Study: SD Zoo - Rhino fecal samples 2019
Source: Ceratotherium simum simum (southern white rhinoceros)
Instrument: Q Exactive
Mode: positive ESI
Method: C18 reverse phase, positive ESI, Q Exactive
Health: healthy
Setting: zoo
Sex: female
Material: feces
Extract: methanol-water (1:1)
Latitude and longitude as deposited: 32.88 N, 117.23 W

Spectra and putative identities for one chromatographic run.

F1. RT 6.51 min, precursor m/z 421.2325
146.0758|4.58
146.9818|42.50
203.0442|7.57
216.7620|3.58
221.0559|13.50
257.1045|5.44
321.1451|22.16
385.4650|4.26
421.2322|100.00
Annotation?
Ion C18H39NaO7P+, likely [M+Na]+ of C18H39O7P; structure open.
Ranked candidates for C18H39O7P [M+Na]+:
  Tri(butoxyethyl)phosphate, CCCCOCCOP(=O)(OCCOCCCC)OCCOCCCC: 0.17
  something else: 0.83
Fragment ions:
  146.9818: C2H5NaO4P+
  203.0442: C6H13NaO4P+
  221.0559: C6H15NaO5P+
  421.2322: precursor

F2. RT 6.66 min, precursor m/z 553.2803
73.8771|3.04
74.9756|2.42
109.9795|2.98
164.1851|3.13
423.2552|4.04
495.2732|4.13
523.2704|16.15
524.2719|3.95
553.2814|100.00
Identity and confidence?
Unassigned.

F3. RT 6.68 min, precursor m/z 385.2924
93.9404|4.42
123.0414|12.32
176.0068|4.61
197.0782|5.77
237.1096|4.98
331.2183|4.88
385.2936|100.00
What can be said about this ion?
No annotation.

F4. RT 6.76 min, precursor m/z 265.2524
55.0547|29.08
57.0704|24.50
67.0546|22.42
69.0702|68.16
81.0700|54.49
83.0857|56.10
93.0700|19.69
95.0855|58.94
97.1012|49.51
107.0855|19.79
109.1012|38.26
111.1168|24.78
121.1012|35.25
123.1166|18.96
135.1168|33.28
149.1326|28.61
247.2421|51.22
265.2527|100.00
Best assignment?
[M+H-H2O]+ of FA 18:1, C18H34O2; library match, given at the level the spectrum supports.
Fragment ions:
  55.0547: C4H7+
  57.0704: C4H9+
  67.0546: C5H7+
  69.0702: C5H9+
  81.0700: C6H9+
  83.0857: C6H11+
  93.0700: C7H9+
  95.0855: C7H11+
  97.1012: C7H13+
  107.0855: C8H11+
  109.1012: C8H13+
  111.1168: C8H15+
  121.1012: C9H13+
  123.1166: C9H15+
  135.1168: C10H15+
  149.1326: C11H17+
  247.2421: C18H31+
  265.2527: precursor

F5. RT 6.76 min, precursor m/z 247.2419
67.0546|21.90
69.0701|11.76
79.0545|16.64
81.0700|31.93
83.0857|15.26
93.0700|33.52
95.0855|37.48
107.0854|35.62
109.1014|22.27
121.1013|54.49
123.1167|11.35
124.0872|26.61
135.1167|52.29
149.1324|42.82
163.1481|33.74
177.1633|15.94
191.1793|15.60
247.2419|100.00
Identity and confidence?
Ion formula C18H31+; adduct and structure open.
Fragment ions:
  67.0546: C5H7+
  69.0701: C5H9+
  79.0545: C6H7+
  81.0700: C6H9+
  83.0857: C6H11+
  93.0700: C7H9+
  95.0855: C7H11+
  107.0854: C8H11+
  109.1014: C8H13+
  121.1013: C9H13+
  123.1167: C9H15+
  135.1167: C10H15+
  149.1324: C11H17+
  163.1481: C12H19+
  177.1633: C13H21+
  191.1793: C14H23+
  247.2419: precursor
